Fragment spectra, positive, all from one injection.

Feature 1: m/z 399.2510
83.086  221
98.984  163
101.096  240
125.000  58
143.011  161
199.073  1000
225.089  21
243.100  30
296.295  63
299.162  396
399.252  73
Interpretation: Neutral formula C18H39O7P ([M+H]+); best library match Tri(butoxyethyl)phosphate, SMILES O(CCCC)CCOP(=O)(OCCOCCCC)OCCOCCCC. (Organic acids and derivatives / Organic phosphoric acids and derivatives). tR 630 s.
Peaks:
- 399.252 C18H40O7P+ (precursor)
- 299.162 C12H28O6P+ from *OP(=O)(OCCOCCCC)OCCOCCCC
- 243.100 C8H20O6P+
- 225.089 C8H18O5P+
- 199.073 C6H16O5P+
- 143.011 C2H8O5P+
- 125.000 C2H6O4P+
- 101.096 C6H13O+ from *CCOCCCC
- 98.984 H4O4P+
- 83.086 C6H11+

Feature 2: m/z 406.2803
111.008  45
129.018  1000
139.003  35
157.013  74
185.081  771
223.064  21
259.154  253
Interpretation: C20H40NO7+; most likely C20H36O7 as [M+NH4]+. No structure assigned. Likely class: Carboxylic acids and derivatives. tR 636 s.
Peaks:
- 259.154 C13H23O5+
- 185.081 C9H13O4+
- 157.013 C6H5O5+
- 129.018 C5H5O4+
- 111.008 C5H3O3+
Ranked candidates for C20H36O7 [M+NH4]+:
- CCCCCCOC(=O)C(O)(CC(=O)OCCCC)CC(=O)OCCCC, p=0.28
- CCCCCCOC(=O)CC(O)(CC(=O)OCCCC)C(=O)OCCCC (in silico), p=0.15
- tributyl 2-ethoxypropane-1,2,3-tricarboxylate, CCCCOC(=O)CC(CC(=O)OCCCC)(OCC)C(=O)OCCCC, p=0.04
- other, p=0.53

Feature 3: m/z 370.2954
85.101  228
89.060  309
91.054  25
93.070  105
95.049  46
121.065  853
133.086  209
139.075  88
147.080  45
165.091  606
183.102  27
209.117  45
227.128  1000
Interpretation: C21H40NO4+; most likely C21H36O4 as [M+NH4]+. No structure assigned. Likely class: Phenol ethers. tR 647 s.
Peaks:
- 227.128 C12H19O4+
- 165.091 C10H13O2+
- 147.080 C10H11O+
- 139.075 C8H11O2+
- 121.065 C8H9O+
- 95.049 C6H7O+
- 93.070 C7H9+
- 85.101 C6H13+
Ranked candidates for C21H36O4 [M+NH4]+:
- CCCCCCC(C)(C)c1ccc(OCCOCCOCCO)cc1, p=0.29
- other, p=0.71

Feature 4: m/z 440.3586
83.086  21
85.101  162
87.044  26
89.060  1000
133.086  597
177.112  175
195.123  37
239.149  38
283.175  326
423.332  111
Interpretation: C22H50NO7+; most likely C22H46O7 as [M+NH4]+. No structure assigned. Likely class: Organooxygen compounds. tR 625 s.
Peaks:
- 423.332 C22H47O7+ loss of NH3
- 283.175 C12H27O7+
- 177.112 C8H17O4+
- 133.086 C6H13O3+
- 89.060 C4H9O2+
- 85.101 C6H13+
Ranked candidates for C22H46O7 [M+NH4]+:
- CCCCCCCCCCOCCOCCOCCOCCOCCOCCO, p=0.45
- CC(C)CCCCCCCOCCOCCOCCOCCOCCOCCO, p=0.06
- other, p=0.49

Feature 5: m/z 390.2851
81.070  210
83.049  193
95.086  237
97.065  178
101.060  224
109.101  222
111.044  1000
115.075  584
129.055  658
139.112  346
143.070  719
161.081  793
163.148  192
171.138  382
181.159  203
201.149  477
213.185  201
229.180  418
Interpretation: C20H40NO6+; most likely C20H36O6 as [M+NH4]+. No structure assigned. Likely class: Fatty Acyls. tR 652 s.
Peaks:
- 229.180 C13H25O3+
- 213.185 C13H25O2+
- 201.149 C11H21O3+
- 181.159 C12H21O+
- 171.138 C10H19O2+
- 163.148 C12H19+
- 161.081 C7H13O4+
- 143.070 C7H11O3+
- 139.112 C9H15O+
- 129.055 C6H9O3+
- 115.075 C6H11O2+
- 111.044 C6H7O2+
- 109.101 C8H13+
- 101.060 C5H9O2+
- 97.065 C6H9O+
- 95.086 C7H11+
- 83.049 C5H7O+
- 81.070 C6H9+

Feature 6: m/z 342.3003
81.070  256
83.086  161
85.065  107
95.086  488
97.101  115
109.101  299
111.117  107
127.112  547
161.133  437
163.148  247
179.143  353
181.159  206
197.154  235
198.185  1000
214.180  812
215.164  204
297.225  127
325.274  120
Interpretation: Composition C20H40NO3+; not identified further. tR 652 s.
Peaks:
- 325.274 C20H37O3+ loss of NH3
- 215.164 C12H23O3+
- 214.180 C12H24NO2+
- 198.185 C12H24NO+
- 197.154 C12H21O2+
- 181.159 C12H21O+
- 179.143 C12H19O+
- 163.148 C12H19+
- 161.133 C12H17+
- 127.112 C8H15O+
- 111.117 C8H15+
- 109.101 C8H13+
- 97.101 C7H13+
- 95.086 C7H11+
- 85.065 C5H9O+
- 83.086 C6H11+
- 81.070 C6H9+

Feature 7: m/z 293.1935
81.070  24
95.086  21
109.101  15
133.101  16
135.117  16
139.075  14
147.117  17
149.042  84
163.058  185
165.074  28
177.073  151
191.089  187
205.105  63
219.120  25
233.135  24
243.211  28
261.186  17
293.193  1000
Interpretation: Composition C18H29OS+; not identified further. tR 639 s.
Peaks:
- 293.193 C18H29OS+ (precursor)
- 243.211 C18H27+ loss of H2OS
- 233.135 C15H21S+ loss of C3H8O
- 219.120 C14H19S+ loss of C4H10O
- 205.105 C13H17S+ loss of C5H12O
- 191.089 C12H15S+
- 177.073 C11H13S+
- 165.074 C10H13S+
- 163.058 C10H11S+
- 149.042 C9H9S+
- 147.117 C11H15+
- 135.117 C10H15+
- 133.101 C10H13+
- 109.101 C8H13+
- 95.086 C7H11+
- 81.070 C6H9+

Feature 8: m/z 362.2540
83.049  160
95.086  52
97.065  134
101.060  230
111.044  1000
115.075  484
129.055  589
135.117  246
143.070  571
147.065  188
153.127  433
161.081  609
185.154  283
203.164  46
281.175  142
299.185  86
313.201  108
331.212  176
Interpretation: Composition C18H36NO6+; not identified further. Likely class: Fatty Acyls. tR 629 s.
Peaks:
- 331.212 C17H31O6+ loss of CH5N
- 313.201 C17H29O5+ loss of CH7NO
- 299.185 C16H27O5+ loss of C2H9NO
- 281.175 C16H25O4+ loss of C2H11NO2
- 203.164 C11H23O3+
- 185.154 C11H21O2+
- 161.081 C7H13O4+
- 153.127 C10H17O+
- 147.065 C6H11O4+
- 143.070 C7H11O3+
- 135.117 C10H15+
- 129.055 C6H9O3+
- 115.075 C6H11O2+
- 111.044 C6H7O2+
- 101.060 C5H9O2+
- 97.065 C6H9O+
- 95.086 C7H11+
- 83.049 C5H7O+

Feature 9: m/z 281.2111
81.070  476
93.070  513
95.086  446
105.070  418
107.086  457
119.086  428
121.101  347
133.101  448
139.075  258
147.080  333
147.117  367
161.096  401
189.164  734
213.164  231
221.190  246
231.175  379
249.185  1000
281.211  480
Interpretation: Composition C17H29O3+; not identified further. tR 648 s.
Peaks:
- 281.211 C17H29O3+ (precursor)
- 249.185 C16H25O2+ loss of CH4O
- 231.175 C16H23O+ loss of CH6O2
- 221.190 C15H25O+ loss of C2H4O2
- 213.164 C16H21+ loss of CH8O3
- 189.164 C14H21+ loss of C3H8O3
- 147.117 C11H15+
- 147.080 C10H11O+
- 139.075 C8H11O2+
- 133.101 C10H13+
- 121.101 C9H13+
- 119.086 C9H11+
- 107.086 C8H11+
- 105.070 C8H9+
- 95.086 C7H11+
- 93.070 C7H9+
- 81.070 C6H9+

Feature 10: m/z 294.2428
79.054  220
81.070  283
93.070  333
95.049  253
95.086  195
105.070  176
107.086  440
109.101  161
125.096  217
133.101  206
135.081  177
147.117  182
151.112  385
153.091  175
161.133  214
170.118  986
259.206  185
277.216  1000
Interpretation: Composition C18H32NO2+; not identified further. tR 611 s.
Peaks:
- 277.216 C18H29O2+ loss of NH3
- 259.206 C18H27O+ loss of H2O + NH3
- 170.118 C9H16NO2+
- 161.133 C12H17+
- 153.091 C9H13O2+
- 151.112 C10H15O+
- 147.117 C11H15+
- 135.081 C9H11O+
- 133.101 C10H13+
- 125.096 C8H13O+
- 109.101 C8H13+
- 107.086 C8H11+
- 105.070 C8H9+
- 95.086 C7H11+
- 95.049 C6H7O+
- 93.070 C7H9+
- 81.070 C6H9+
- 79.054 C6H7+

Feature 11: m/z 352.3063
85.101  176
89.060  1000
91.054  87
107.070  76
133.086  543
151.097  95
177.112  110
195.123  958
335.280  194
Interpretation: C18H42NO5+; most likely C18H38O5 as [M+NH4]+. No structure assigned. Likely class: Organooxygen compounds. tR 626 s.
Peaks:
- 335.280 C18H39O5+ loss of NH3
- 195.123 C8H19O5+
- 151.097 C6H15O4+
- 107.070 C4H11O3+
- 91.054 C7H7+
- 85.101 C6H13+
Ranked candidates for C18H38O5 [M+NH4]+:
- 2-[2-[2-(2-decoxyethoxy)ethoxy]ethoxy]ethanol, CCCCCCCCCCOCCOCCOCCOCCO, p=0.37
- 2-[2-[2-[2-(8-methylnonoxy)ethoxy]ethoxy]ethoxy]ethanol, CC(C)CCCCCCCOCCOCCOCCOCCO, p=0.05
- other, p=0.58

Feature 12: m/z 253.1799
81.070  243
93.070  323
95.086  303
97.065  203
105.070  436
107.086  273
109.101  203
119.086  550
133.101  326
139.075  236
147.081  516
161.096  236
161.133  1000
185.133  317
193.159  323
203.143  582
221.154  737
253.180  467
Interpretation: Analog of Terrecyclic Acid (C=C1C(=O)CC2C3CCC(C(=O)O)C12CC3(C)C); mass difference +4.0313, +H4. (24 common, 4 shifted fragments) That gives C15H24O3 ([M+H]+). Treat the relationship as a lead only. tR 618 s.
Peaks:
- 253.180 C15H25O3+ (precursor)
- 221.154 C14H21O2+ loss of CH4O
- 203.143 C14H19O+ loss of CH6O2
- 193.159 C13H21O+ loss of C2H4O2
- 185.133 C14H17+ loss of CH8O3
- 161.133 C12H17+ loss of C3H8O3
- 133.101 C10H13+
- 119.086 C9H11+
- 109.101 C8H13+
- 107.086 C8H11+
- 105.070 C8H9+
- 95.086 C7H11+
- 93.070 C7H9+

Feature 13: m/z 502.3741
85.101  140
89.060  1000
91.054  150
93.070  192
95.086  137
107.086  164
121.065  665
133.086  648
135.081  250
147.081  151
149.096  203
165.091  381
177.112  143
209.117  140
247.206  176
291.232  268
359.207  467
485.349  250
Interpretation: Composition C27H52NO7+; not identified further. tR 652 s.
Peaks:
- 485.349 C27H49O7+ loss of NH3
- 359.207 C18H31O7+
- 247.206 C17H27O+
- 209.117 C12H17O3+
- 165.091 C10H13O2+
- 149.096 C10H13O+
- 147.081 C10H11O+
- 135.081 C9H11O+
- 121.065 C8H9O+
- 107.086 C8H11+
- 95.086 C7H11+
- 93.070 C7H9+
- 91.054 C7H7+
- 85.101 C6H13+

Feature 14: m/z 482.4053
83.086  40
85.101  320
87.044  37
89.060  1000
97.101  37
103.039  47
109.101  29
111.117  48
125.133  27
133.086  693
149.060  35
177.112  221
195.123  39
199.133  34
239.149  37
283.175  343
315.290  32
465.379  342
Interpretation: C25H56NO7+; most likely C25H52O7 as [M+NH4]+. No structure assigned. Likely class: Organooxygen compounds. tR 653 s.
Peaks:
- 465.379 C25H53O7+ loss of NH3
- 283.175 C12H27O7+
- 111.117 C8H15+
- 103.039 C4H7O3+
- 85.101 C6H13+
Ranked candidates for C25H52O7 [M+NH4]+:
- CCCCCCCCCCCCCOCCOCCOCCOCCOCCOCCO, p=0.30
- CC(C)CCCCCCCCCCOCCOCCOCCOCCOCCOCCO, p=0.09
- other, p=0.61

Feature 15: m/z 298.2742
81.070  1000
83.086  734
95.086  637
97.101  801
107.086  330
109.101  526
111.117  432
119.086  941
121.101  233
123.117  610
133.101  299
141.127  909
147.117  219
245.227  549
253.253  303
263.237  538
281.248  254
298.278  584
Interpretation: Unknown. tR 632 s.

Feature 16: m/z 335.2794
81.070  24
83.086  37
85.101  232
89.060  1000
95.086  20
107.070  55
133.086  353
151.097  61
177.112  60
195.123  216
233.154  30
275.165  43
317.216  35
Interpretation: C18H39O5+; most likely C18H38O5 as [M+H]+. No structure assigned. Likely class: Organooxygen compounds. tR 626 s.
Peaks:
- 195.123 C8H19O5+
- 151.097 C6H15O4+
- 107.070 C4H11O3+
- 85.101 C6H13+
Ranked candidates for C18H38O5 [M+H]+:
- 2-[2-[2-(2-decoxyethoxy)ethoxy]ethoxy]ethanol, CCCCCCCCCCOCCOCCOCCOCCO, p=0.30
- 2-[2-[2-[2-(3-methylnonoxy)ethoxy]ethoxy]ethoxy]ethanol, CCCCCCC(C)CCOCCOCCOCCOCCO, p=0.07
- 2-[2-[2-[2-(8-methylnonoxy)ethoxy]ethoxy]ethoxy]ethanol, CC(C)CCCCCCCOCCOCCOCCOCCO, p=0.06
- 2-[2-[2-[2-(7-methylnonoxy)ethoxy]ethoxy]ethoxy]ethanol, CCC(C)CCCCCCOCCOCCOCCOCCO, p=0.03
- other, p=0.54

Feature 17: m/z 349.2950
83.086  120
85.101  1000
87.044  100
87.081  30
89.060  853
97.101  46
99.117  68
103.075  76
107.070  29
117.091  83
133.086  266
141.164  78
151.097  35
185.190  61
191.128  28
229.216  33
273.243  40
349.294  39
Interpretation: Composition C19H41O5+; not identified further. Likely class: Organooxygen compounds. tR 639 s.
Peaks:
- 349.294 C19H41O5+ (precursor)
- 273.243 C16H33O3+ loss of C3H8O2
- 185.190 C12H25O+
- 141.164 C10H21+
- 117.091 C6H13O2+
- 103.075 C5H11O2+
- 99.117 C7H15+
- 97.101 C7H13+
- 87.044 C4H7O2+
- 85.101 C6H13+
- 83.086 C6H11+

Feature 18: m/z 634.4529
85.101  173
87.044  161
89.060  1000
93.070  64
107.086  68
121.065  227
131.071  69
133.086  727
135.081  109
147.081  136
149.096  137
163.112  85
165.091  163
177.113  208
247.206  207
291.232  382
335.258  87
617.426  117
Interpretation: Formula C33H60O10, ion [M+NH4]+. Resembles Nonoxynol-9 (CCCCCCCCCc1ccc(OCCOCCOCCOCCOCCOCCOCCOCCOCCO)cc1) but not peak for peak; possibly an isomer. Compound class: Benzenoids > Phenol ethers. tR 645 s.
Peaks:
- 617.426 C33H61O10+ loss of NH3
- 335.258 C21H35O3+
- 291.232 C19H31O2+
- 247.206 C17H27O+
- 177.113 C8H17O4+
- 165.091 C10H13O2+
- 163.112 C11H15O+
- 149.096 C10H13O+
- 147.081 C10H11O+
- 135.081 C9H11O+
- 133.086 C6H13O3+
- 131.071 C6H11O3+
- 121.065 C8H9O+
- 93.070 C7H9+
- 89.060 C4H9O2+
- 87.044 C4H7O2+
- 85.101 C6H13+

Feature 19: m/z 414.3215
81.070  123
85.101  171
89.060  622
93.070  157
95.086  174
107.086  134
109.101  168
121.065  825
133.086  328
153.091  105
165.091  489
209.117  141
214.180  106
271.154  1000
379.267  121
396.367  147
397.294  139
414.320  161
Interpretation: Composition C23H44NO5+; not identified further. tR 653 s.
Peaks:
- 414.320 C23H44NO5+ (precursor)
- 397.294 C23H41O5+ loss of NH3
- 271.154 C14H23O5+
- 214.180 C12H24NO2+
- 209.117 C12H17O3+
- 165.091 C10H13O2+
- 153.091 C9H13O2+
- 121.065 C8H9O+
- 109.101 C8H13+
- 107.086 C8H11+
- 95.086 C7H11+
- 93.070 C7H9+
- 85.101 C6H13+
- 81.070 C6H9+

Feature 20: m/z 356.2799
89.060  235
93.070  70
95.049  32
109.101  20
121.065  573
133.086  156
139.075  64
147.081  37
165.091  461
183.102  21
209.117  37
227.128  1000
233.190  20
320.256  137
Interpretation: C20H38NO4+; most likely C20H34O4 as [M+NH4]+. No structure assigned. Likely class: Benzene and substituted derivatives. tR 631 s.
Peaks:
- 227.128 C12H19O4+
- 165.091 C10H13O2+
- 139.075 C8H11O2+
- 121.065 C8H9O+
- 93.070 C7H9+
Ranked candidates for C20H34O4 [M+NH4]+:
- CC(C)(C)CC(C)(C)c1ccc(OCCOCCOCCO)cc1, p=0.49
- other, p=0.51

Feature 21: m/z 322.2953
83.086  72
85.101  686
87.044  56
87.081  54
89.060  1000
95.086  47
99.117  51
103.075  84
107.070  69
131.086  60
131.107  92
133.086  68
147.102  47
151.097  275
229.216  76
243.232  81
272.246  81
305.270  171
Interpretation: C17H40NO4+; most likely C17H36O4 as [M+NH4]+. No structure assigned. Likely class: Organooxygen compounds. tR 647 s.
Peaks:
- 243.232 C15H31O2+ loss of C2H9NO2
- 229.216 C14H29O2+ loss of C3H11NO2
- 151.097 C6H15O4+
- 147.102 C7H15O3+
- 131.107 C7H15O2+
- 107.070 C4H11O3+
- 103.075 C5H11O2+
- 99.117 C7H15+
- 95.086 C7H11+
- 87.081 C5H11O+
- 87.044 C4H7O2+
- 85.101 C6H13+
- 83.086 C6H11+
Ranked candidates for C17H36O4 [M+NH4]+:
- 2-[2-(2-undecoxyethoxy)ethoxy]ethanol, CCCCCCCCCCCOCCOCCOCCO, p=0.20
- other, p=0.80

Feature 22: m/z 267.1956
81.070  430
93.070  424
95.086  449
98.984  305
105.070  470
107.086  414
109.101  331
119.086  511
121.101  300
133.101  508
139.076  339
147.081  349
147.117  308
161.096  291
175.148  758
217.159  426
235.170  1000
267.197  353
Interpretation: Composition C16H27O3+; not identified further. tR 635 s.
Peaks:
- 267.197 C16H27O3+ (precursor)
- 235.170 C15H23O2+ loss of CH4O
- 217.159 C15H21O+ loss of CH6O2
- 175.148 C13H19+ loss of C3H8O3
- 147.117 C11H15+
- 139.076 C8H11O2+
- 133.101 C10H13+
- 121.101 C9H13+
- 119.086 C9H11+
- 109.101 C8H13+
- 107.086 C8H11+
- 105.070 C8H9+
- 95.086 C7H11+
- 93.070 C7H9+
- 81.070 C6H9+

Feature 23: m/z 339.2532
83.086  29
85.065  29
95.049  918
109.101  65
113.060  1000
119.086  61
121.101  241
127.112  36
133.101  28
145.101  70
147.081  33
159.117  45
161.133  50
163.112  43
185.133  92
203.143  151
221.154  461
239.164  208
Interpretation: C20H35O4+; most likely C20H34O4 as [M+H]+. No structure assigned. tR 614 s.
Peaks:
- 239.164 C14H23O3+
- 221.154 C14H21O2+
- 185.133 C14H17+
- 163.112 C11H15O+
- 161.133 C12H17+
- 159.117 C12H15+
- 145.101 C11H13+
- 121.101 C9H13+
- 119.086 C9H11+
- 113.060 C6H9O2+
- 109.101 C8H13+
- 95.049 C6H7O+

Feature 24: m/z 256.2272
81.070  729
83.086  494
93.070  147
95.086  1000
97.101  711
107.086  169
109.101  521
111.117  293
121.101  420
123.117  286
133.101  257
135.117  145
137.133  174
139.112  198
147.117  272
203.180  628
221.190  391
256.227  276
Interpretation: Composition C15H30NO2+; not identified further. tR 612 s.
Peaks:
- 256.227 C15H30NO2+ (precursor)
- 221.190 C15H25O+ loss of H2O + NH3
- 203.180 C15H23+ loss of 2 H2O + NH3
- 139.112 C9H15O+
- 137.133 C10H17+
- 135.117 C10H15+
- 133.101 C10H13+
- 123.117 C9H15+
- 121.101 C9H13+
- 111.117 C8H15+
- 109.101 C8H13+
- 107.086 C8H11+
- 97.101 C7H13+
- 95.086 C7H11+
- 93.070 C7H9+
- 83.086 C6H11+
- 81.070 C6H9+

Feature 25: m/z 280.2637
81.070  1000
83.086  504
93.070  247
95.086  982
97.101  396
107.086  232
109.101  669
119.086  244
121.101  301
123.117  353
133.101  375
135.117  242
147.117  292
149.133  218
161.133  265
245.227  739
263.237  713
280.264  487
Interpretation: Composition C18H34NO+; not identified further. Likely class: Fatty Acyls. tR 613 s.
Peaks:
- 280.264 C18H34NO+ (precursor)
- 263.237 C18H31O+ loss of NH3
- 245.227 C18H29+ loss of H2O + NH3
- 149.133 C11H17+
- 147.117 C11H15+
- 135.117 C10H15+
- 133.101 C10H13+
- 123.117 C9H15+
- 121.101 C9H13+
- 119.086 C9H11+
- 109.101 C8H13+
- 107.086 C8H11+
- 97.101 C7H13+
- 95.086 C7H11+
- 93.070 C7H9+
- 83.086 C6H11+
- 81.070 C6H9+

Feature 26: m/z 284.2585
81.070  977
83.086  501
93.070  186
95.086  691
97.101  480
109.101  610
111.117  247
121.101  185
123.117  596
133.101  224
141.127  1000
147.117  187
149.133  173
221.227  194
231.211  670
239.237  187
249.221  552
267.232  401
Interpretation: Composition C17H34NO2+; not identified further. tR 619 s.
Peaks:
- 267.232 C17H31O2+ loss of NH3
- 249.221 C17H29O+ loss of H2O + NH3
- 239.237 C16H31O+ loss of CH3NO
- 231.211 C17H27+ loss of 2 H2O + NH3
- 221.227 C16H29+ loss of CH5NO2
- 149.133 C11H17+
- 147.117 C11H15+
- 141.127 C9H17O+
- 133.101 C10H13+
- 123.117 C9H15+
- 121.101 C9H13+
- 111.117 C8H15+
- 109.101 C8H13+
- 97.101 C7H13+
- 95.086 C7H11+
- 93.070 C7H9+
- 83.086 C6H11+
- 81.070 C6H9+

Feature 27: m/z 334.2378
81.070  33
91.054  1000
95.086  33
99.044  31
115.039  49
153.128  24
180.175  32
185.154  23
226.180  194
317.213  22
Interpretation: C20H32NO3+; most likely C20H31NO3 as [M+H]+. No structure assigned. tR 612 s.
Peaks:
- 226.180 C13H24NO2+
- 115.039 C5H7O3+
- 91.054 C7H7+
Ranked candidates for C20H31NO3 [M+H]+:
- O=C(O)CCCCCCCCCCCC(=O)NCc1ccccc1 (in silico), p=0.12
- other, p=0.88

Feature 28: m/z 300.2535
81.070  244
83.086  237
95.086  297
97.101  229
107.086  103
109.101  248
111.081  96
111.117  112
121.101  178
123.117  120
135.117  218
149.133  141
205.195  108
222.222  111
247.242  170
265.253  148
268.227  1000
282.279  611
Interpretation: Composition C17H34NO3+; not identified further. tR 619 s.
Peaks:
- 268.227 C16H30NO2+ loss of CH4O
- 222.222 C15H28N+ loss of C2H6O3
- 205.195 C15H25+ loss of C2H9NO3
- 149.133 C11H17+
- 135.117 C10H15+
- 123.117 C9H15+
- 121.101 C9H13+
- 111.117 C8H15+
- 111.081 C7H11O+
- 109.101 C8H13+
- 107.086 C8H11+
- 97.101 C7H13+
- 95.086 C7H11+
- 83.086 C6H11+
- 81.070 C6H9+

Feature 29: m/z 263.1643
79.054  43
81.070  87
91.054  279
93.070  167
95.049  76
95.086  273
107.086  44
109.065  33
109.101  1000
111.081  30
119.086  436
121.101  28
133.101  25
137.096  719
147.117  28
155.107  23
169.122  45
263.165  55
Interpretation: Composition C16H23O3+; not identified further. tR 629 s.
Peaks:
- 263.165 C16H23O3+ (precursor)
- 169.122 C10H17O2+ loss of C6H6O
- 137.096 C9H13O+
- 119.086 C9H11+
- 109.101 C8H13+
- 107.086 C8H11+
- 95.086 C7H11+
- 95.049 C6H7O+
- 93.070 C7H9+
- 91.054 C7H7+
- 81.070 C6H9+
- 79.054 C6H7+

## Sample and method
Source given for the study: environmental samples
Mass spectrometer: Q Exactive
Study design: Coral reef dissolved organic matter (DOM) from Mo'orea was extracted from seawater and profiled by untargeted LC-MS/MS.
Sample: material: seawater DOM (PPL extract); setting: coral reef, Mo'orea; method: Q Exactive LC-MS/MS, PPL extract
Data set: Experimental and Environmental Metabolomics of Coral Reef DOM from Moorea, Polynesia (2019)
